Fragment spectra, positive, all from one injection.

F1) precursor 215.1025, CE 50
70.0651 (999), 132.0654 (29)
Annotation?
Ion C9H15N2O4+, likely [M+H]+ of C9H14N2O4; structure open. Likely class: Carboxylic acids and derivatives. Eluted at 32 s.
Annotated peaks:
- 70.0651 C4H8N+

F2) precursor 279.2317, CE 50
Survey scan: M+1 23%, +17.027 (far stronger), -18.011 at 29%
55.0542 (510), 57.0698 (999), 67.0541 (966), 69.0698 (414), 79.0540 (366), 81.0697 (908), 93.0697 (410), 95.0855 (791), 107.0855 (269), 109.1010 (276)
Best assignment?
Precursor ion composition C18H31O2+; no structure assigned. Eluted at 46 s.
Annotated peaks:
- 55.0542 C4H7+
- 57.0698 C4H9+
- 67.0541 C5H7+
- 69.0698 C5H9+
- 79.0540 C6H7+
- 81.0697 C6H9+
- 93.0697 C7H9+
- 95.0855 C7H11+
- 107.0855 C8H11+
- 109.1010 C8H13+

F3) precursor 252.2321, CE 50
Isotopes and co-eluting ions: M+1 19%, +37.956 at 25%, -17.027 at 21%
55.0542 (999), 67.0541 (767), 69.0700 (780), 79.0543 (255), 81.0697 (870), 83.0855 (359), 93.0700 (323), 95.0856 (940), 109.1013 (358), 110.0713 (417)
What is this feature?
Composition C16H30NO+; not identified further. Eluted at 46 s.
Annotated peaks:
- 55.0542 C4H7+
- 67.0541 C5H7+
- 69.0700 C5H9+
- 79.0543 C6H7+
- 81.0697 C6H9+
- 83.0855 C6H11+
- 93.0700 C7H9+
- 95.0856 C7H11+
- 109.1013 C8H13+

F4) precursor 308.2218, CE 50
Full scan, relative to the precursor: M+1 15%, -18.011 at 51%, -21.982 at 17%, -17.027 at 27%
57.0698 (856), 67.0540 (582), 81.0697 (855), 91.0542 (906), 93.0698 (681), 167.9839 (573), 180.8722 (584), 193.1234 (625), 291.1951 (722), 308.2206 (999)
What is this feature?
Ion formula probably C18H30NO3+. Eluted at 46 s.
Annotated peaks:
- 57.0698 C4H9+
- 67.0540 C5H7+
- 81.0697 C6H9+
- 91.0542 C7H7+
- 93.0698 C7H9+
- 291.1951 C18H27O3+ (NH3 lost)
- 308.2206 precursor

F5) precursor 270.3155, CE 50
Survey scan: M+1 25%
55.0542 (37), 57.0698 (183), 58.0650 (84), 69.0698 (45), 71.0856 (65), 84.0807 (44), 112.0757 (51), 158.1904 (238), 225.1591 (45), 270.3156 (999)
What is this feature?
Composition C18H40N+; not identified further. Likely class: Organonitrogen compounds. Eluted at 47 s.
Annotated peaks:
- 55.0542 C4H7+
- 57.0698 C4H9+
- 58.0650 C3H8N+
- 69.0698 C5H9+
- 71.0856 C5H11+
- 158.1904 C10H24N+
- 270.3156 precursor
Possible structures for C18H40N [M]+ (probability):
- Dimethyldioctylammonium, CCCCCCCC[N+](C)(C)CCCCCCCC (0.11)
- not listed (0.89)

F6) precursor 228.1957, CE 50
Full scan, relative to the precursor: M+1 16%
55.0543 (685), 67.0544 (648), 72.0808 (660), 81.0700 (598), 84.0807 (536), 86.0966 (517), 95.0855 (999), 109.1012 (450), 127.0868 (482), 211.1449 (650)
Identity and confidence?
Composition C13H26NO2+; not identified further. Eluted at 47 s.
Annotated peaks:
- 55.0543 C4H7+
- 67.0544 C5H7+
- 81.0700 C6H9+
- 95.0855 C7H11+
- 109.1012 C8H13+

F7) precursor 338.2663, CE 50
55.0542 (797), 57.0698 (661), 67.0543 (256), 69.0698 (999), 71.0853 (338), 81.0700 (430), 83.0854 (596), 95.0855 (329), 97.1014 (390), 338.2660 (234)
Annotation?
Composition C18H37NNaO3+; not identified further. Another ion of the same compound would help confirm this. Eluted at 48 s.
Annotated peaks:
- 55.0542 C4H7+
- 57.0698 C4H9+
- 67.0543 C5H7+
- 69.0698 C5H9+
- 71.0853 C5H11+
- 81.0700 C6H9+
- 83.0854 C6H11+
- 95.0855 C7H11+
- 97.1014 C7H13+
- 338.2660 precursor

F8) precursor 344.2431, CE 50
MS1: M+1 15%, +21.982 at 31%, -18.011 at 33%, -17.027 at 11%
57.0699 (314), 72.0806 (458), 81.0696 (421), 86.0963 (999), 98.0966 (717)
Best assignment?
Ion C18H34NO5+, likely [M+H]+ of C18H33NO5; structure open. Eluted at 49 s.
Annotated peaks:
- 57.0699 C4H9+
- 72.0806 C4H10N+
- 81.0696 C6H9+
- 86.0963 C5H12N+
- 98.0966 C6H12N+
Possible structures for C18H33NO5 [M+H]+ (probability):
- CN1C(C)(C)CC(OC(=O)CCC(=O)OOC(C)(C)C)CC1(C)C (0.37)
- not listed (0.63)

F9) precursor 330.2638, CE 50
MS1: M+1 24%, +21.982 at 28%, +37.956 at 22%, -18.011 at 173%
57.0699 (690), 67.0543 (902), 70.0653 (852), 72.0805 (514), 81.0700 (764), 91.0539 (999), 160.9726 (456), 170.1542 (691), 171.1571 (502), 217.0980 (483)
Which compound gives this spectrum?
Ion formula probably C18H36NO4+. Eluted at 49 s.
Annotated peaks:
- 57.0699 C4H9+
- 67.0543 C5H7+
- 81.0700 C6H9+
- 91.0539 C7H7+
- 170.1542 C10H20NO+

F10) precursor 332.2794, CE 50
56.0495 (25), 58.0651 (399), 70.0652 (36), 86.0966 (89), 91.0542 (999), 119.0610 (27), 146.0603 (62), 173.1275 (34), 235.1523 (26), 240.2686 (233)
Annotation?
Composition C18H38NO4+; not identified further. Likely class: Fatty Acyls. Eluted at 50 s.
Annotated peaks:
- 91.0542 C7H7+
- 240.2686 C16H34N+ (C2H4O4 lost)

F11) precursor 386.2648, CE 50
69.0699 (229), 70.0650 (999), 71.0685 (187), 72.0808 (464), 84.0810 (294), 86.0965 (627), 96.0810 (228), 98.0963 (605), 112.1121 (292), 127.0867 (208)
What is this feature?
Composition C19H36N3O5+; not identified further. Another ion of the same compound would help confirm this. Eluted at 51 s.
Annotated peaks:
- 69.0699 C5H9+
- 70.0650 C4H8N+
- 72.0808 C4H10N+
- 84.0810 C5H10N+
- 86.0965 C5H12N+
- 96.0810 C6H10N+
- 98.0963 C6H12N+
- 112.1121 C7H14N+
- 127.0867 C6H11N2O+

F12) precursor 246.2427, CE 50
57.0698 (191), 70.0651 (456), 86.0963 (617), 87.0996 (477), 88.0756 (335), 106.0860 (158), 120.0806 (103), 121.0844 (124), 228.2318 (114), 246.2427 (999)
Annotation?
Composition C14H32NO2+; not identified further. Likely class: Fatty Acyls. Eluted at 53 s.
Annotated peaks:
- 57.0698 C4H9+
- 228.2318 C14H30NO+ (H2O lost)
- 246.2427 precursor

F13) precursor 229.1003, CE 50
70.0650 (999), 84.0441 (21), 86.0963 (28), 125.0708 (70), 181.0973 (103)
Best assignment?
Ion C10H17N2O2S+, likely [M+H]+ of C10H16N2O2S; structure open. Likely class: Carboxylic acids and derivatives. Eluted at 55 s.
Annotated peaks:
- 70.0650 C4H8N+
- 125.0708 C6H9N2O+
- 181.0973 C9H13N2O2+ (CH4S lost)
Possible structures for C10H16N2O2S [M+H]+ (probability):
- cyclo(methionylpropyl), CSCCC1NC(=O)C2CCCN2C1=O (0.49)
- not listed (0.51)

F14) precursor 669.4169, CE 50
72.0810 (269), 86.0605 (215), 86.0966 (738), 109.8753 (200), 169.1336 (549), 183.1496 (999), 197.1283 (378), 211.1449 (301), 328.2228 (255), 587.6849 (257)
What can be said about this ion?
Ion C32H57N6O9+, likely [M+H]+ of C32H56N6O9; structure open. Eluted at 56 s.
Annotated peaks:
- 72.0810 C4H10N+
- 86.0605 C4H8NO+
- 86.0966 C5H12N+
- 169.1336 C9H17N2O+
- 183.1496 C10H19N2O+
- 197.1283 C10H17N2O2+
- 211.1449 C11H19N2O2+
- 328.2228 C16H30N3O4+

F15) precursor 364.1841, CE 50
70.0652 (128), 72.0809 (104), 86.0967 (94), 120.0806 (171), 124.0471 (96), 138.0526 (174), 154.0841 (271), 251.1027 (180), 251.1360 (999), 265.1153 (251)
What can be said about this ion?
Ion C16H27N3NaO5+, likely [M+Na]+ of C16H27N3O5; structure open. Eluted at 58 s.
Annotated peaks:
- 70.0652 C4H8N+
- 72.0809 C4H10N+
- 86.0967 C5H12N+
- 120.0806 C8H10N+
- 124.0471 C3H7N3NaO+
- 138.0526 C5H9NNaO2+
- 154.0841 C6H13NNaO2+
- 251.1027 C12H15N2O4+
- 251.1360 C11H20N2NaO3+
- 265.1153 C11H18N2NaO4+ (C5H9NO lost)

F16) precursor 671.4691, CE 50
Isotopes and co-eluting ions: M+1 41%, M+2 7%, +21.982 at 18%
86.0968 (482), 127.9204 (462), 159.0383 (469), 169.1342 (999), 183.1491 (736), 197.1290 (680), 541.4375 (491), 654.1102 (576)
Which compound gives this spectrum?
No annotation. Eluted at 71 s.

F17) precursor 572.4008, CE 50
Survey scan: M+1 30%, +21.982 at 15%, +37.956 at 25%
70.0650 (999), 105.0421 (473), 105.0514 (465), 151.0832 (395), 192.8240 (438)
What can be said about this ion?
No annotation. Eluted at 73 s.

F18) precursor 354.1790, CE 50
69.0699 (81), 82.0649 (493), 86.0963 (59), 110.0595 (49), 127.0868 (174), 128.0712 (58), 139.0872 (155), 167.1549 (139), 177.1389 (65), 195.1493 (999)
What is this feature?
Ion C15H29KN3O4+, likely [M+K]+ of C15H29N3O4; structure open. Another ion of the same compound would help confirm this. Eluted at 86 s.
Annotated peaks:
- 69.0699 C5H9+
- 82.0649 C5H8N+
- 86.0963 C5H12N+
- 110.0595 C6H8NO+
- 127.0868 C6H11N2O+
- 128.0712 C6H10NO2+
- 139.0872 C7H11N2O+
- 167.1549 C10H19N2+
- 177.1389 C11H17N2+
- 195.1493 C11H19N2O+

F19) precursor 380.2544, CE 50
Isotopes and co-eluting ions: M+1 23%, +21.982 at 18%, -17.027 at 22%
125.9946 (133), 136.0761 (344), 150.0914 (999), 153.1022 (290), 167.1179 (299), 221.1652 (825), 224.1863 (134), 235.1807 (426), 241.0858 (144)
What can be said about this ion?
Ion formula probably C20H34N3O4+. Eluted at 89 s.
Annotated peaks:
- 136.0761 C8H10NO+
- 150.0914 C9H12NO+
- 153.1022 C8H13N2O+
- 167.1179 C9H15N2O+
- 221.1652 C13H21N2O+
- 235.1807 C14H23N2O+

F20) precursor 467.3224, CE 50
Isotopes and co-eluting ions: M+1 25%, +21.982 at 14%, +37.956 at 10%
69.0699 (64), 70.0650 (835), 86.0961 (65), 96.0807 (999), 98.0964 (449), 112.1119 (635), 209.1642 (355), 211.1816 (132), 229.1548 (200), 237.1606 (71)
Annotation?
Ion C24H43N4O5+; neutral C24H42N4O5, RDBE 6; structure open. Eluted at 92 s.
Annotated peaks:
- 69.0699 C5H9+
- 70.0650 C4H8N+
- 86.0961 C5H12N+
- 96.0807 C6H10N+
- 98.0964 C6H12N+
- 112.1119 C7H14N+
- 209.1642 C12H21N2O+
- 229.1548 C11H21N2O3+
- 237.1606 C13H21N2O2+

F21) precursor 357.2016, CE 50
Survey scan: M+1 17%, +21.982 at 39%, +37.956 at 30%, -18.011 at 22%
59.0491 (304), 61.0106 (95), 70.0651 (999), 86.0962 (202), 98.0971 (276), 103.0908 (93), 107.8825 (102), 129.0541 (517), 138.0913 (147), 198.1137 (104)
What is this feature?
Ion C17H29N2O6+, likely [M+H]+ of C17H28N2O6; structure open. Likely class: Carboxylic acids and derivatives. Eluted at 93 s.
Annotated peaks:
- 59.0491 C3H7O+
- 70.0651 C4H8N+
- 86.0962 C5H12N+
- 98.0971 C6H12N+
- 129.0541 C6H9O3+
- 138.0913 C8H12NO+

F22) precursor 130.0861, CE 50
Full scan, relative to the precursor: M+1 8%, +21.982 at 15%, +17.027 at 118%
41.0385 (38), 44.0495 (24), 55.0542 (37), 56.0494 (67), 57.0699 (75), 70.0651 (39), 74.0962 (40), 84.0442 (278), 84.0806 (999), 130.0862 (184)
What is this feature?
C6H11NO2, seen as [M+H]+. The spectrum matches Pipecolic acid, OC(=O)C1CCCCN1 (MSI level 2). Compound class: Organic acids and derivatives / Carboxylic acids and derivatives. Eluted at 93 s.
Annotated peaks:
- 56.0494 C3H6N+ (C3H6O2 lost)
- 57.0699 C4H9+ (C2H3NO2 lost)
- 74.0962 C4H12N+ (C2O2 lost)
- 84.0442 C4H6NO+ (C2H6O lost)
- 84.0806 C5H10N+ tetrahydropyridinium (piperidine type)
- 130.0862 precursor

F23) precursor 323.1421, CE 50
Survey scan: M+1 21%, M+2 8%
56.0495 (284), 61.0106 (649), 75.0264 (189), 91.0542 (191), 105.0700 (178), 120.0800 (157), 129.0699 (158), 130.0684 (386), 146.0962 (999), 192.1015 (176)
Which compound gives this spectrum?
Ion C16H23N2O3S+, likely [M+H]+ of C16H22N2O3S; structure open. Likely class: Carboxylic acids and derivatives. Eluted at 95 s.
Annotated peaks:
- 56.0495 C3H6N+
- 61.0106 C2H5S+
- 75.0264 C3H7S+
- 91.0542 C7H7+
- 105.0700 C8H9+
- 120.0800 C8H10N+
- 129.0699 C10H9+
- 130.0684 C6H12NS+
- 146.0962 C10H12N+
- 192.1015 C11H14NO2+

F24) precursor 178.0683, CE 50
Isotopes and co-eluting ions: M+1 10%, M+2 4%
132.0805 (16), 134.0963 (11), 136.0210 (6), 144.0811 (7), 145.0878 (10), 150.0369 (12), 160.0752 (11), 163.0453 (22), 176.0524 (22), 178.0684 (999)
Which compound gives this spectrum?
Composition C10H12NS+; not identified further. Eluted at 95 s.
Annotated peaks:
- 132.0805 C9H10N+ (CH2S lost)
- 134.0963 C9H12N+ (CS lost)
- 136.0210 C7H6NS+ (C3H6 lost)
- 144.0811 C10H10N+ (H2S lost)
- 145.0878 C10H11N+•
- 150.0369 C8H8NS+ (C2H4 lost)
- 163.0453 C9H9NS+•
- 178.0684 precursor

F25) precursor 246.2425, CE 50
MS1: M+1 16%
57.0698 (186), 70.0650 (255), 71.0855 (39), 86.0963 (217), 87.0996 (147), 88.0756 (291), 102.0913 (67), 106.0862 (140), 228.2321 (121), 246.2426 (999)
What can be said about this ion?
Composition C14H32NO2+; not identified further. Likely class: Fatty Acyls. Eluted at 95 s.
Annotated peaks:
- 57.0698 C4H9+
- 71.0855 C5H11+
- 228.2321 C14H30NO+ (H2O lost)
- 246.2426 precursor

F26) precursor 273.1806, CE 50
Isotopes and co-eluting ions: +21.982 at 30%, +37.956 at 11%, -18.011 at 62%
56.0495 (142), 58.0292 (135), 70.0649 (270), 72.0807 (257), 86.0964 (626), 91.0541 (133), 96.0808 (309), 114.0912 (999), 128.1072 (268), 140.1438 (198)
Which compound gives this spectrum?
Ion C13H25N2O4+, likely [M+H]+ of C13H24N2O4; structure open. Likely class: Carboxylic acids and derivatives. Eluted at 96 s.
Annotated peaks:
- 56.0495 C3H6N+
- 58.0292 C2H4NO+
- 70.0649 C4H8N+
- 72.0807 C4H10N+
- 86.0964 C5H12N+
- 91.0541 C7H7+
- 96.0808 C6H10N+
- 114.0912 C6H12NO+
- 128.1072 C7H14NO+
- 140.1438 C9H18N+

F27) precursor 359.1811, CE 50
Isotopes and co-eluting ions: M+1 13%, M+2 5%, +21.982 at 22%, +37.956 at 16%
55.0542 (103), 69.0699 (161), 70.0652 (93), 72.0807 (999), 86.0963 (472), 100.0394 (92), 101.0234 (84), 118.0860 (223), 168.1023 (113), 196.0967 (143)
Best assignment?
Ion C16H27N2O7+, likely [M+H]+ of C16H26N2O7; structure open. Likely class: Carboxylic acids and derivatives. Eluted at 97 s.
Annotated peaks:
- 55.0542 C4H7+
- 69.0699 C5H9+
- 70.0652 C4H8N+
- 72.0807 C4H10N+
- 86.0963 C5H12N+
- 100.0394 C4H6NO2+
- 101.0234 C4H5O3+
- 118.0860 C5H12NO2+
- 168.1023 C9H14NO2+
- 196.0967 C10H14NO3+
Possible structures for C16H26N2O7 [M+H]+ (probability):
- CCC(C)C(NC(=O)C(=O)CCC(=O)O)C(=O)NC(C(=O)O)C(C)C (in silico) (0.22)
- not listed (0.78)

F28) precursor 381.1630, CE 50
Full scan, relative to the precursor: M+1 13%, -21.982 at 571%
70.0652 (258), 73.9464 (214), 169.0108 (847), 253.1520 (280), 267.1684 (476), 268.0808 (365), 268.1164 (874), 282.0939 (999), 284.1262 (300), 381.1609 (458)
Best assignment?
Ion C16H26N2NaO7+, likely [M+Na]+ of C16H26N2O7; structure open. Likely class: Carboxylic acids and derivatives. Eluted at 98 s.
Annotated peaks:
- 70.0652 C4H8N+
- 169.0108 C5H6NaO5+
- 253.1520 C11H22N2NaO3+
- 267.1684 C12H24N2NaO3+
- 268.0808 C12H14NO6+
- 282.0939 C11H17NNaO6+ (C5H9NO lost)
- 381.1609 precursor
Possible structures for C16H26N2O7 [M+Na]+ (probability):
- CC(C)CC(NC(=O)C(=O)CCC(=O)O)C(=O)NC(C(=O)O)C(C)C (in silico) (0.12)
- CCC(C)C(NC(=O)C(=O)CCC(=O)O)C(=O)NC(C(=O)O)C(C)C (in silico) (0.06)
- not listed (0.82)

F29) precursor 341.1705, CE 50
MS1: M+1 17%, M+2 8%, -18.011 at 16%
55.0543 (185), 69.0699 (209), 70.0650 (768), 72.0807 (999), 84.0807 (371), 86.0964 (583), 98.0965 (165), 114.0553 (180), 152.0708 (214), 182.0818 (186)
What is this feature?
Ion formula probably C16H25N2O6+. Eluted at 99 s.
Annotated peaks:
- 55.0543 C4H7+
- 69.0699 C5H9+
- 70.0650 C4H8N+
- 72.0807 C4H10N+
- 84.0807 C5H10N+
- 86.0964 C5H12N+
- 98.0965 C6H12N+
- 114.0553 C5H8NO2+
- 152.0708 C8H10NO2+
- 182.0818 C9H12NO3+

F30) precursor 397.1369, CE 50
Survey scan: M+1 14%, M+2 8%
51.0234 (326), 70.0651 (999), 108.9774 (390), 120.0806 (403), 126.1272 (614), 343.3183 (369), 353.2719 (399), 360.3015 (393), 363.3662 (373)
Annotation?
Ion C16H26KN2O7+, likely [M+K]+ of C16H26N2O7; structure open. Likely class: Carboxylic acids and derivatives. Another ion of the same compound would help confirm this. Eluted at 99 s.
Annotated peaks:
- 51.0234 C4H3+
- 70.0651 C4H8N+
- 108.9774 CHO6+
- 120.0806 C8H10N+
- 126.1272 C8H16N+

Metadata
Sample origin: Escherichia coli
Mass spectrometer: Thermo Orbitrap Exploris 240
Sample: strain: clinical isolate; time: 4 h; material: culture supernatant; dose: 4x MIC
Dataset: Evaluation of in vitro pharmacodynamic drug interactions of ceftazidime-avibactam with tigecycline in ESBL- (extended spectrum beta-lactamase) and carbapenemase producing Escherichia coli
